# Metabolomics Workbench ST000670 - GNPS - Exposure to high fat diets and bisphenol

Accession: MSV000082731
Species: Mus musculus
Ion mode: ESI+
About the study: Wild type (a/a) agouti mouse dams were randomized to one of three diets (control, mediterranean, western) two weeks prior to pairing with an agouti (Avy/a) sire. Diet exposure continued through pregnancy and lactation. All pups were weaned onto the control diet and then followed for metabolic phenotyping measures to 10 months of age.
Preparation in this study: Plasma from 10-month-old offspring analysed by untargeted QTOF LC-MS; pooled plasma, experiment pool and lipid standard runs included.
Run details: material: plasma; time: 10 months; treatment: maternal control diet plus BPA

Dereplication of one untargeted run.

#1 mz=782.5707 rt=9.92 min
782.570 Th, 100 C44H81NO8P+ precursor
184.073 Th, 24 C5H15NO4P+
369.351 Th, 21 C27H45+
682.618 Th, 9
492.404 Th, 3 C30H54NO4+
367.335 Th, 3 C27H43+
385.347 Th, 3 C27H45O+
599.509 Th, 1
665.583 Th, 1
247.240 Th, 1
297.247 Th, 1
723.499 Th, 1
257.219 Th, 1
765.625 Th, 1
Interpretation: Lipid PC 36:4 (C44H80NO8P, [M+H]+); chains and positions are not fixed.

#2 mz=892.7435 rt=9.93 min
892.740 Th, 100 C57H98NO6+ precursor
833.738 Th, 13 C56H97O4+
571.471 Th, 12 C37H63O4+
818.722 Th, 10
830.717 Th, 8 C56H94O4+•
875.714 Th, 8 C57H95O6+
601.521 Th, 7 C39H69O4+
547.473 Th, 7 C35H63O4+
833.591 Th, 6
625.519 Th, 5 C41H69O4+
575.501 Th, 5 C37H67O4+
573.490 Th, 4 C37H65O4+
521.456 Th, 3 C33H61O4+
545.455 Th, 3 C35H61O4+
Interpretation: Composition C57H98NO6+; not identified further. Class: Glycerolipids.

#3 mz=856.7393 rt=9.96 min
573.489 Th, 100 C37H65O4+
856.738 Th, 91 C54H98NO6+ precursor
547.473 Th, 83 C35H63O4+
844.738 Th, 56
599.503 Th, 37 C39H67O4+
559.473 Th, 17 C36H63O4+
827.711 Th, 12 C53H95O6+
601.520 Th, 10 C39H69O4+
545.458 Th, 6 C35H61O4+
561.488 Th, 5 C36H65O4+
839.714 Th, 5 C54H95O6+
337.274 Th, 3
597.488 Th, 3
263.237 Th, 3
Interpretation: Composition C54H98NO6+; not identified further. Class: Glycerolipids.

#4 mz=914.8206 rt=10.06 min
599.504 Th, 100 C39H67O4+
879.744 Th, 15
603.536 Th, 5 C39H71O4+
601.516 Th, 4 C39H69O4+
263.238 Th, 4
597.488 Th, 4
337.274 Th, 3
896.773 Th, 3
861.733 Th, 2
Interpretation: Ion C58H108NO6+, likely [M+NH4]+ of C58H104O6; structure open. Class: Glycerolipids.

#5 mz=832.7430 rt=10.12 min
832.741 Th, 100 C52H98NO6+ precursor
575.505 Th, 20 C37H67O4+
559.471 Th, 13 C36H63O4+
535.472 Th, 13 C34H63O4+
577.523 Th, 7 C37H69O4+
573.488 Th, 7 C37H65O4+
561.492 Th, 7 C36H65O4+
533.463 Th, 6
537.492 Th, 4 C34H65O4+
815.710 Th, 4 C52H95O6+
547.478 Th, 3
563.496 Th, 3
587.501 Th, 2 C38H67O4+
814.812 Th, 2
Interpretation: Composition C52H98NO6+; not identified further. Class: Glycerolipids.

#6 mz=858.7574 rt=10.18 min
858.759 Th, 100 C54H100NO6+ precursor
561.489 Th, 28 C36H65O4+
547.474 Th, 15 C35H63O4+
575.504 Th, 15 C37H67O4+
599.505 Th, 13 C39H67O4+
549.489 Th, 12 C35H65O4+
523.474 Th, 10 C33H63O4+
820.736 Th, 10 C51H98NO6+
601.521 Th, 9 C39H69O4+
841.731 Th, 8 C54H97O6+
559.474 Th, 6 C36H63O4+
521.456 Th, 5 C33H61O4+
563.505 Th, 3 C36H67O4+
585.490 Th, 3 C38H65O4+
Interpretation: Composition C54H100NO6+; not identified further. Class: Glycerolipids.

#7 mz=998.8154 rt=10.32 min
998.819 Th, 100 C65H108NO6+ precursor
992.863 Th, 19
977.757 Th, 16
651.535 Th, 9 C43H71O4+
653.553 Th, 4 C43H73O4+
969.872 Th, 4
981.793 Th, 4 C65H105O6+
677.551 Th, 4 C45H73O4+
649.521 Th, 2 C43H69O4+
623.505 Th, 2 C41H67O4+
699.533 Th, 1 C47H71O4+
625.516 Th, 1 C41H69O4+
701.552 Th, 1 C47H73O4+
968.868 Th, 1
Interpretation: triacylglycerol; TG 62:11; C65H104O6; [M+NH4]+. Sum composition; the individual chains are not resolved.

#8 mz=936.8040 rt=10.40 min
936.801 Th, 100 C60H106NO6+ precursor
589.520 Th, 22 C38H69O4+
910.788 Th, 22 C58H104NO6+
615.535 Th, 6 C40H71O4+
563.505 Th, 5 C36H67O4+
919.775 Th, 5 C60H103O6+
637.520 Th, 5 C42H69O4+
651.535 Th, 4 C43H71O4+
901.794 Th, 3 C60H103NO4+•
854.731 Th, 3 C55H98O6+•
639.535 Th, 2 C42H71O4+
603.532 Th, 2 C39H71O4+
625.525 Th, 2
591.537 Th, 2 C38H71O4+
Interpretation: Composition C60H106NO6+; not identified further. Class: Glycerolipids.
